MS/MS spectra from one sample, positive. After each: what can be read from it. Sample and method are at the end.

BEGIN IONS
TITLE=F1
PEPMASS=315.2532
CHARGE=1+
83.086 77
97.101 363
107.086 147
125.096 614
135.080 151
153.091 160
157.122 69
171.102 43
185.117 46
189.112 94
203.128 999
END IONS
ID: Likely formula C18H34O4 ([M+H]+, ion C18H35O4+). Likely class: Fatty Acyls. Elutes at 670 s.
Peak formulas, by exact mass: 203.128 C10H19O4+; 189.112 C9H17O4+; 185.117 C10H17O3+; 171.102 C9H15O3+; 157.122 C9H17O2+; 153.091 C9H13O2+; 135.080 C9H11O+; 125.096 C8H13O+; 107.086 C8H11+; 97.101 C7H13+; 83.086 C6H11+

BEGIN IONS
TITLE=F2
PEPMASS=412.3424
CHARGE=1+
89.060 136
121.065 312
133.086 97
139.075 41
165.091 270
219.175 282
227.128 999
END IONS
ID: The ion is C24H46NO4+. Elutes at 670 s.
Peak formulas, by exact mass: 227.128 C12H19O4+; 219.175 C15H23O+; 165.091 C10H13O2+; 139.075 C8H11O2+; 121.065 C8H9O+

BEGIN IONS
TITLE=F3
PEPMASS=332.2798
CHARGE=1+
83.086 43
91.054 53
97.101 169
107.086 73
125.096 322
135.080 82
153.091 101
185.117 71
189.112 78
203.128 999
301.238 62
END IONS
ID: Likely formula C18H34O4 ([M+NH4]+, ion C18H38NO4+). Elutes at 671 s.
Structure candidates for C18H34O4 [M+NH4]+, most likely first: 10-octoxy-10-oxodecanoic acid, CCCCCCCCOC(=O)CCCCCCCCC(=O)O, p=0.08; 1-O-methyl 9-O-octyl nonanedioate, CCCCCCCCOC(=O)CCCCCCCC(=O)OC, p=0.06; none of these, p=0.86
Peak formulas, by exact mass: 301.238 C17H33O4+; 203.128 C10H19O4+; 189.112 C9H17O4+; 153.091 C9H13O2+; 135.080 C9H11O+; 125.096 C8H13O+; 107.086 C8H11+; 97.101 C7H13+; 91.054 C7H7+; 83.086 C6H11+

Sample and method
Source given for the study: environmental samples
Acquired on: Q Exactive
Preparation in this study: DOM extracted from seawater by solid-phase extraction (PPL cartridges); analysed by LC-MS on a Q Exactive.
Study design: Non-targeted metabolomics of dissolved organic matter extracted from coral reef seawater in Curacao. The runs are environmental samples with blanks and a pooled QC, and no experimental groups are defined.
Sample: method: Q Exactive LC-MS; setting: coral reef; extract: solid-phase extraction (PPL); material: coral reef seawater dissolved organic matter
Title: DOM - Curacao Coral Reef
MassIVE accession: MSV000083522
